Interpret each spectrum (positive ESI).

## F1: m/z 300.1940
DOMINANT	300.1948 [precursor]
MINOR	130.0644 [C9H8N+ (C10H18O2 lost)] 144.0798 [C10H10N+ (C9H16O2 lost)] 172.0748 [C11H10NO+ (C8H16O lost)] 173.0824 [C11H11NO+•] 174.0885 176.0702 [C10H10NO2+ (C9H16 lost)] 184.0742 [C12H10NO+ (C7H16O lost)] 186.0903 [C12H12NO+ (C7H14O lost)] 187.0744 198.0906 [C13H12NO+ (C6H14O lost)] 212.1056 [C14H14NO+ (C5H12O lost)] 298.2153
TRACE	118.0649 [C8H8N+ (C11H18O2 lost)] 146.0596 [C9H8NO+ (C10H18O lost)]
Result: C19H25NO2, [M+H]+: CCCCCCC=CCc1c(C)c(O)c2ccccc2[n+]1[O-] or an isomer (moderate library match). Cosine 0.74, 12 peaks. It comes off at 13.3 min.

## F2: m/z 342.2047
DOMINANT	300.1951 [C19H26NO2+ (C2H2O lost)]
MAJOR	173.0828 [C11H11NO+•] 301.1981 302.2101 342.2054 [precursor]
MINOR	176.0699 [C10H10NO2+ (C11H18O lost)] 184.0748 [C12H10NO+ (C9H18O2 lost)] 198.0901 [C13H12NO+ (C8H16O2 lost)]
Result: Ion formula C21H28NO3+; adduct and structure open. Class: Quinolines and derivatives. It comes off at 13.3 min.

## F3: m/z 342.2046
DOMINANT	300.1950 [C19H26NO2+ (C2H2O lost)] 342.2054 [precursor]
MAJOR	173.0822 [C11H11NO+•] 301.1996 302.2104
MINOR	118.0646 [C8H8N+] 172.0744 [C11H10NO+ (C10H18O2 lost)] 176.0690 [C10H10NO2+ (C11H18O lost)] 186.0907 [C12H12NO+ (C9H16O2 lost)] 198.0899 [C13H12NO+ (C8H16O2 lost)]
Result: Ion formula C21H28NO3+; adduct and structure open. Class: Quinolines and derivatives. It comes off at 13.3 min.

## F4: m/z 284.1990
DOMINANT	173.0825 [C11H11NO+•] 284.2002 [precursor]
MINOR	144.0797 [C10H10N+ (C9H16O lost)] 174.0867 184.0750 [C12H10NO+ (C7H16 lost)] 186.0902 [C12H12NO+ (C7H14 lost)] 198.0902 [C13H12NO+ (C6H14 lost)] 212.1067 [C14H14NO+ (C5H12 lost)]
TRACE	130.0648 145.0865 167.1425 172.0750 [C11H10NO+ (C8H16 lost)] 185.0796 187.0970 199.0965 200.1056 [C13H14NO+ (C6H12 lost)]
Result: Ion formula C19H26NO+; adduct and structure open. Class: Quinolines and derivatives. It comes off at 13.4 min.

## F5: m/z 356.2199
DOMINANT	314.2108 [C20H28NO2+ (C2H2O lost)] 356.2209 [precursor]
MAJOR	300.1948 [C19H26NO2+ (C3H4O lost)] 315.2141
MINOR	160.0747 [C10H10NO+ (C12H20O2 lost)] 172.0742 [C11H10NO+ (C11H20O2 lost)] 173.0827 174.0890 176.0697 [C10H10NO2+ (C12H20O lost)] 184.0750 [C12H10NO+ (C10H20O2 lost)] 186.0906 [C12H12NO+ (C10H18O2 lost)] 198.0907 [C13H12NO+ (C9H18O2 lost)] 301.1978
TRACE	130.0641 144.0796 158.0593 199.0954 202.0850 212.1057 216.0998 226.1216 316.2176
Result: Ion formula C22H30NO3+; adduct and structure open. Class: Quinolines and derivatives. It comes off at 13.4 min.

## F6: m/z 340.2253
DOMINANT	284.1998 [C19H26NO+ (C3H4O lost)]
MAJOR	173.0821 [C11H11NO+•] 285.2036 300.1954 [C19H26NO2+ (C3H4 lost)]
TRACE	172.0740 174.0882 186.0909 198.0903
Result: Ion formula probably C22H30NO2+. Class: Quinolines and derivatives. It comes off at 13.4 min.
Structure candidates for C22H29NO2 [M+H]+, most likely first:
[3-methyl-2-[(E)-non-2-enyl]quinolin-4-yl] propanoate, CCCCCCC=CCc1nc2ccccc2c(OC(=O)CC)c1C 0.12
C#CCOCCCCCCCCCc1cc(=O)c2ccccc2n1C (in silico) 0.04
none of these 0.84

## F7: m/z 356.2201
DOMINANT	314.2105 [C20H28NO2+ (C2H2O lost)] 356.2208 [precursor]
MAJOR	300.1954 [C19H26NO2+ (C3H4O lost)] 315.2144
MINOR	172.0743 [C11H10NO+ (C11H20O2 lost)] 173.0825 [C11H11NO+•] 174.0895 [C11H12NO+ (C11H18O2 lost)] 176.0706 [C10H10NO2+ (C12H20O lost)] 198.0906 [C13H12NO+ (C9H18O2 lost)]
TRACE	144.0802 158.0590 160.0743 184.0749 186.0908 189.0788 199.0960 202.0849 212.1070 216.1017 226.1227 301.1987
Result: Ion formula C22H30NO3+; adduct and structure open. Class: Quinolines and derivatives. It comes off at 13.4 min.

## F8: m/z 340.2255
DOMINANT	284.2003 [C19H26NO+ (C3H4O lost)]
MAJOR	173.0828 [C11H11NO+•] 285.2037 300.1954 [C19H26NO2+ (C3H4 lost)]
TRACE	174.0881 186.0905 198.0895
Result: Ion formula probably C22H30NO2+. Class: Quinolines and derivatives. It comes off at 13.4 min.
Structure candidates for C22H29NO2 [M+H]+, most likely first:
[3-methyl-2-[(E)-non-2-enyl]quinolin-4-yl] propanoate, CCCCCCC=CCc1nc2ccccc2c(OC(=O)CC)c1C 0.12
C#CCOCCCCCCCCCc1cc(=O)c2ccccc2n1C (in silico) 0.04
none of these 0.84

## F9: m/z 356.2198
DOMINANT	314.2109 [C20H28NO2+ (C2H2O lost)] 356.2216 [precursor]
MAJOR	300.1957 315.2143
MINOR	172.0750 [C11H10NO+ (C11H20O2 lost)] 173.0822 174.0884 176.0700 [C10H10NO2+ (C12H20O lost)] 198.0904 [C13H12NO+ (C9H18O2 lost)] 212.1076
TRACE	144.0798 184.0744 202.0864 301.1976 316.2199
Result: Ion formula C22H30NO3+; adduct and structure open. Class: Quinolines and derivatives. It comes off at 13.5 min.

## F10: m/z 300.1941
DOMINANT	300.1944 [precursor]
MAJOR	173.0822 [C11H11NO+•] 198.0898 [C13H12NO+ (C6H14O lost)]
MINOR	130.0644 [C9H8N+ (C10H18O2 lost)] 144.0795 [C10H10N+ (C9H16O2 lost)] 172.0743 [C11H10NO+ (C8H16O lost)] 174.0880 184.0746 [C12H10NO+ (C7H16O lost)] 186.0901 [C12H12NO+ (C7H14O lost)] 199.0949 202.0837 212.1057 [C14H14NO+ (C5H12O lost)] 226.1215 [C15H16NO+ (C4H10O lost)] 282.1844 [C19H24NO+ (H2O lost)] 298.1802 298.2167
TRACE	158.0570 160.0743 [C10H10NO+ (C9H16O lost)] 176.0694 [C10H10NO2+ (C9H16 lost)] 187.0946 232.0967
Result: Ion formula C19H26NO2+; adduct and structure open. Class: Quinolines and derivatives. It comes off at 13.5 min.

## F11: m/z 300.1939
DOMINANT	300.1947 [precursor]
MAJOR	173.0818 [C11H11NO+•]
MINOR	130.0644 [C9H8N+ (C10H18O2 lost)] 144.0803 [C10H10N+ (C9H16O2 lost)] 172.0744 [C11H10NO+ (C8H16O lost)] 174.0889 184.0752 [C12H10NO+ (C7H16O lost)] 186.0903 [C12H12NO+ (C7H14O lost)] 198.0897 [C13H12NO+ (C6H14O lost)] 212.1043 282.1836 [C19H24NO+ (H2O lost)] 298.2151
TRACE	199.0944
Result: C19H26NO2+; most likely C19H25NO2 as [M+H]+. No structure assigned. Class: Quinolines and derivatives. It comes off at 13.6 min.
Structure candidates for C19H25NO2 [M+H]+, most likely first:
1-hydroxy-3-methyl-2-[(E)-non-2-enyl]quinolin-4-one, CCCCCCC=CCc1c(C)c(=O)c2ccccc2n1O 0.34
none of these 0.66

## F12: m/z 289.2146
DOMINANT	105.0325 [C7H5O+ (C12H24O lost)]
MINOR	77.0376 [C6H5+] 81.0688 [C6H9+] 95.0843 [C7H11+ (C12H18O2 lost)] 106.0357 135.0798 [C9H11O+ (C10H18O lost)] 137.1310 [C10H17+ (C9H12O2 lost)] 271.2043 [C19H27O+ (H2O lost)]
TRACE	117.0690
Result: C19H29O2+; most likely C19H28O2 as [M+H]+. No structure assigned. It comes off at 13.6 min.
Structure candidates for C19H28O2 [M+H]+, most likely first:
2-methyl-1-phenyldodecane-1,3-dione, CCCCCCCCCC(=O)C(C)C(=O)c1ccccc1 0.10
none of these 0.90

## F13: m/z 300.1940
DOMINANT	300.1955 [precursor]
MAJOR	173.0826 [C11H11NO+•]
MINOR	130.0643 [C9H8N+ (C10H18O2 lost)] 144.0800 [C10H10N+ (C9H16O2 lost)] 172.0744 [C11H10NO+ (C8H16O lost)] 174.0889 176.0704 [C10H10NO2+ (C9H16 lost)] 184.0746 [C12H10NO+ (C7H16O lost)] 186.0913 [C12H12NO+ (C7H14O lost)] 198.0899 [C13H12NO+ (C6H14O lost)] 202.0860 [C12H12NO2+ (C7H14 lost)] 212.1060 [C14H14NO+ (C5H12O lost)] 298.2157
Result: C19H26NO2+; most likely C19H25NO2 as [M+H]+. No structure assigned. Class: Quinolines and derivatives. It comes off at 13.8 min.
Structure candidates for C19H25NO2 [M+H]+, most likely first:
1-hydroxy-3-methyl-2-[(E)-non-2-enyl]quinolin-4-one, CCCCCCC=CCc1c(C)c(=O)c2ccccc2n1O 0.30
2-[(E)-1-hydroxynon-2-enyl]-3-methyl-1H-quinolin-4-one, CCCCCCC=CC(O)c1[nH]c2ccccc2c(=O)c1C 0.04
none of these 0.66

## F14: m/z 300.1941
DOMINANT	300.1946 [precursor]
MAJOR	172.0746 [C11H10NO+ (C8H16O lost)] 173.0826 [C11H11NO+•] 198.0902 [C13H12NO+ (C6H14O lost)]
MINOR	118.0646 [C8H8N+ (C11H18O2 lost)] 130.0635 [C9H8N+ (C10H18O2 lost)] 144.0797 [C10H10N+ (C9H16O2 lost)] 158.0596 [C10H8NO+ (C9H18O lost)] 174.0893 176.0697 [C10H10NO2+ (C9H16 lost)] 184.0751 [C12H10NO+ (C7H16O lost)] 186.0905 [C12H12NO+ (C7H14O lost)] 189.0773 [C11H11NO2+•] 197.0825 [C13H11NO+•] 199.0943 202.0858 [C12H12NO2+ (C7H14 lost)] 212.1058 [C14H14NO+ (C5H12O lost)] 298.1823 298.2145
TRACE	160.0747 [C10H10NO+ (C9H16O lost)]
Result: C19H25NO2, [M+H]+: CCCCCCC=CCc1c(C)c(O)c2ccccc2[n+]1[O-] or an isomer (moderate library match). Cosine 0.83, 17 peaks. It comes off at 13.8 min.

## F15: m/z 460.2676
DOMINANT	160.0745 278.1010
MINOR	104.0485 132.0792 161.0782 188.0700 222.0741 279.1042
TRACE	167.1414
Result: Not annotated. It comes off at 13.9 min.

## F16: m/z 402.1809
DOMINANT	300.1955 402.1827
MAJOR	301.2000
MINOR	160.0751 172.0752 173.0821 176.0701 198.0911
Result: Not annotated. It comes off at 13.9 min.

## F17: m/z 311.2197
DOMINANT	167.1421 [C11H19O+ (C7H12O3 lost)]
MAJOR	237.1841 [C15H25O2+ (C3H6O2 lost)] 293.2097 [C18H29O3+ (H2O lost)]
MINOR	83.0848 [C6H11+] 97.1001 [C7H13+] 168.1456 173.0829 255.1940 [C15H27O3+ (C3H4O lost)] 279.1942 [C17H27O3+ (CH4O lost)] 311.2210 [precursor]
Result: Ion formula C18H31O4+; adduct and structure open. It comes off at 14.1 min.

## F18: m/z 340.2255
DOMINANT	340.2262 [precursor]
MAJOR	229.1092 [C14H15NO2+•] 300.1945 [C19H26NO2+ (C3H4 lost)]
MINOR	200.0691 [C12H10NO2+ (C10H20 lost)] 211.0979 [C14H13NO+•] 230.1133 322.2163
TRACE	240.1008 [C15H14NO2+ (C7H16 lost)] 242.1161 [C15H16NO2+ (C7H14 lost)] 323.2211
Result: Ion formula C22H30NO2+; adduct and structure open. It comes off at 14.1 min.

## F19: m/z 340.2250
DOMINANT	340.2265 [precursor]
MAJOR	229.1085 [C14H15NO2+•] 300.1954 [C19H26NO2+ (C3H4 lost)]
MINOR	200.0708 211.0985 [C14H13NO+•] 230.1129 242.1163 [C15H16NO2+ (C7H14 lost)] 322.2164
TRACE	323.2193
Result: Ion formula C22H30NO2+; adduct and structure open. It comes off at 14.1 min.

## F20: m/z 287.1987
DOMINANT	105.0324 [C7H5O+ (C12H22O lost)] 161.0589 [C10H9O2+ (C9H18 lost)] 287.1999 [precursor]
MINOR	77.0376 [C6H5+] 83.0117 [C4H3O2+] 91.0531 [C7H7+ (C12H20O2 lost)] 115.0532 [C9H7+ (C10H20O2 lost)] 117.0687 [C9H9+ (C10H18O2 lost)] 129.0689 [C10H9+ (C9H18O2 lost)] 162.0610 173.0833 174.0860 285.2041
TRACE	93.0696 105.0691 [C8H9+ (C11H18O2 lost)] 106.0359 107.0842 128.0607 133.0641 [C9H9O+ (C10H18O lost)] 143.0844 [C11H11+ (C8H16O2 lost)] 147.0804 171.0789 [C12H11O+ (C7H16O lost)]
Result: Ion formula probably C19H27O2+. It comes off at 14.3 min.

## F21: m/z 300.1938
DOMINANT	300.1953 [precursor]
MAJOR	173.0819 [C11H11NO+•]
MINOR	130.0637 [C9H8N+ (C10H18O2 lost)] 144.0803 [C10H10N+ (C9H16O2 lost)] 172.0740 [C11H10NO+ (C8H16O lost)] 174.0884 186.0906 [C12H12NO+ (C7H14O lost)] 198.0912 [C13H12NO+ (C6H14O lost)] 212.1059 [C14H14NO+ (C5H12O lost)] 298.1815 298.2166
Result: C19H26NO2+; most likely C19H25NO2 as [M+H]+. No structure assigned. Class: Quinolines and derivatives. It comes off at 14.3 min.
Structure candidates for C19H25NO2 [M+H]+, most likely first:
1-hydroxy-3-methyl-2-[(E)-non-2-enyl]quinolin-4-one, CCCCCCC=CCc1c(C)c(=O)c2ccccc2n1O 0.33
none of these 0.67

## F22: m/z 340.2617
DOMINANT	340.2631 [precursor]
MAJOR	173.0821 [C11H11NO+•] 300.1950
MINOR	144.0791 [C10H10N+ (C13H24O lost)] 172.0743 [C11H10NO+ (C12H24 lost)] 174.0869 184.0744 [C12H10NO+ (C11H24 lost)] 186.0912 [C12H12NO+ (C11H22 lost)]
TRACE	198.0903 [C13H12NO+ (C10H22 lost)] 212.1074
Result: C23H34NO+; most likely C23H33NO as [M+H]+. No structure assigned. Class: Quinolines and derivatives. It comes off at 14.3 min.
Structure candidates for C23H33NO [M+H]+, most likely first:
1-methyl-2-[(Z)-tridec-3-enyl]quinolin-4-one, CCCCCCCCCC=CCCc1cc(=O)c2ccccc2n1C 0.30
CCCCCCCCCCC=CCc1[nH]c2ccccc2c(=O)c1C (in silico) 0.06
1-methyl-8-[(E)-tridec-2-enyl]quinolin-4-one, CCCCCCCCCCC=CCc1cccc2c(=O)ccn(C)c12 0.05
none of these 0.59

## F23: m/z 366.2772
DOMINANT	366.2779 [precursor]
MAJOR	173.0822 [C11H11NO+•] 186.0898 [C12H12NO+ (C13H24 lost)]
MINOR	167.1426 [C11H19O+ (C14H17N lost)] 187.0968
TRACE	200.1053 [C13H14NO+ (C12H22 lost)] 228.1376 [C15H18NO+ (C10H18 lost)] 305.1763
Result: C25H36NO+; most likely C25H35NO as [M+H]+. No structure assigned. Class: Quinolines and derivatives. It comes off at 14.4 min.
Structure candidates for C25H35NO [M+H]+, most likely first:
1-methyl-2-[(6Z,9Z)-pentadeca-6,9-dienyl]quinolin-4-one, CCCCCC=CCC=CCCCCCc1cc(=O)c2ccccc2n1C 0.49
none of these 0.51

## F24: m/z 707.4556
DOMINANT	153.1265 [C10H17O+] 293.1222 [C12H21O8+]
MAJOR	85.0275 [C4H5O2+] 111.0432 [C6H7O2+] 129.0537 [C6H9O3+] 135.1164 [C10H15+] 147.0647 [C6H11O4+] 171.1371 [C10H19O2+] 189.1475 [C10H21O3+] 191.1790 [C14H23+] 209.1899 227.2001 [C14H27O2+] 239.0905 [C12H15O5+] 257.1021 275.1127 415.3412 [C24H47O5+]
MINOR	83.0488 [C5H7O+] 153.0543 [C8H9O3+] 171.0645 [C8H11O4+] 245.2095 [C14H29O3+] 294.1248 397.3295 [C24H45O4+]
Result: C36H67O13+; most likely C36H66O13 as [M+H]+. No structure assigned. Class: Fatty Acyls. It comes off at 14.5 min.
Structure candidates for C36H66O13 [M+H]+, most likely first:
CCCCCCCCCCCC(CC(=O)OC(CCCCCCC)CC(=O)O)OC1OC(C)C(O)C(O)C1OC1OC(C)C(O)C(O)C1O (in silico) 0.09
CCCCCCCCCCCC(CC(=O)O)OC(=O)CC(CCCCCCC)OC1OC(C)C(O)C(O)C1OC1OC(C)C(O)C(O)C1O (in silico) 0.05
none of these 0.86

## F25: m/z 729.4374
DOMINANT	729.4398 [precursor]
MAJOR	315.1049 [C14H19O8+] 437.3235 [C26H45O5+]
MINOR	129.0536 [C6H9O3+] 267.1926 [C14H28NaO3+] 316.1078 333.1139 [C12H22NaO9+] 438.3257 583.3804
TRACE	85.0275 [C4H5O2+] 147.0638 [C6H11O4+] 169.0459 [C6H10NaO4+] 413.2507 [C22H37O7+] 559.3071
Result: C36H66NaO13+; most likely C36H66O13 as [M+Na]+. No structure assigned. Class: Fatty Acyls. It comes off at 14.5 min.
Structure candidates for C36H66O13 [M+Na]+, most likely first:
CCCCCCCCCCCC(CC(=O)OC(CCCCCCC)CC(=O)O)OC1OC(C)C(O)C(O)C1OC1OC(C)C(O)C(O)C1O (in silico) 0.19
none of these 0.81

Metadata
Sample origin: Burkholderia
Mass spectrometer: impact
Strain: Burkholderia thailandensis E264
Extract: ethyl acetate
Time: 48 h
Medium: LB
Title: Burkholderia trimethoprim LB
Tags: Burkholderia, Trimethoprim
